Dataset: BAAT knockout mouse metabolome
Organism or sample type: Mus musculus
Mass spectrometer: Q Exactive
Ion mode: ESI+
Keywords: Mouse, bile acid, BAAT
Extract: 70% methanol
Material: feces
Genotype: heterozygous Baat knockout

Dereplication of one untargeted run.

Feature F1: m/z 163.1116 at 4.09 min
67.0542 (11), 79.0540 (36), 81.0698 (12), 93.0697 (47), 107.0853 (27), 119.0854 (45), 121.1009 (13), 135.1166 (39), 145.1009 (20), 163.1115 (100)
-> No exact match. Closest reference: Dihydrojasmonic Acid, CCCCCC1C(=O)CCC1CC(=O)O ([M+H-2H2O]+ 177.1274), shifted by -14.0157 (-CH2). (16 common, 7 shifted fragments) That gives C11H15O+. The link is tentative.
Peak assignments: 67.0542 C5H7+ loss of C6H8O; 79.0540 C6H7+ loss of C5H8O; 81.0698 C6H9+ loss of C5H6O; 93.0697 C7H9+ loss of C4H6O; 107.0853 C8H11+ loss of C3H4O; 119.0854 C9H11+ loss of C2H4O; 121.1009 C9H13+ loss of C2H2O; 135.1166 C10H15+ loss of CO; 145.1009 C11H13+ loss of H2O; 163.1115 precursor

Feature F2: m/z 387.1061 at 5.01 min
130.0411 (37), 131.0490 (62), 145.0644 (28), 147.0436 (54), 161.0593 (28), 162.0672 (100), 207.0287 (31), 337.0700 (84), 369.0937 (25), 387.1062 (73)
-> The ion is C20H19O8+. Class: Coumarinolignans. Confidence 1.00.
Peak assignments: 130.0411 C9H6O+•; 131.0490 C9H7O+; 145.0644 C10H9O+; 147.0436 C9H7O2+; 161.0593 C10H9O2+; 162.0672 C10H10O2+•; 207.0287 C10H7O5+; 337.0700 C19H13O6+ loss of CH6O2; 387.1062 precursor

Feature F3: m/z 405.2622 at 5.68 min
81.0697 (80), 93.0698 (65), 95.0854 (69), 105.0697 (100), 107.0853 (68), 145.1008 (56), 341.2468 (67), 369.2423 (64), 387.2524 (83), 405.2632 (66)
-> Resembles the [M+H]+ spectrum of Bufalin (CC12CCC(O)CC1CCC1C2CCC2(C)C(c3ccc(=O)oc3)CCC12O, m/z 387.2530); the precursor differs by +H2O. 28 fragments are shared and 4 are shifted. Ion formula C24H37O5+. The link is tentative.
Peak assignments: 81.0697 C6H9+; 93.0698 C7H9+; 95.0854 C7H11+; 105.0697 C8H9+; 107.0853 C8H11+; 145.1008 C11H13+; 369.2423 C24H33O3+ loss of 2 H2O; 387.2524 C24H35O4+ loss of H2O; 405.2632 precursor

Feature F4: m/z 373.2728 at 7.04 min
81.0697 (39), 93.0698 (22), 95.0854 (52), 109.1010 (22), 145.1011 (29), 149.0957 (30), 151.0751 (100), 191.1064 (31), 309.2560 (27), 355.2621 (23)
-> The ion is C24H37O3+. Confidence 0.99.
Peak assignments: 81.0697 C6H9+; 93.0698 C7H9+; 95.0854 C7H11+; 109.1010 C8H13+; 145.1011 C11H13+; 149.0957 C10H13O+; 151.0751 C9H11O2+; 191.1064 C12H15O2+; 309.2560 C23H33+ loss of CH2O2 + H2O; 355.2621 C24H35O2+ loss of H2O

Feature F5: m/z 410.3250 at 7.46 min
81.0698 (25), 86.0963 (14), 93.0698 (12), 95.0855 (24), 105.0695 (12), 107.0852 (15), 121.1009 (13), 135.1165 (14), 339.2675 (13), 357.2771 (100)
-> The ion is C24H44NO4+. Class: Steroids and steroid derivatives. Confidence 1.00.
Peak assignments: 81.0698 C6H9+; 93.0698 C7H9+; 95.0855 C7H11+; 105.0695 C8H9+; 107.0852 C8H11+; 121.1009 C9H13+; 135.1165 C10H15+; 339.2675 C24H35O+ loss of H9NO3; 357.2771 C24H37O2+ loss of 2 H2O + NH3
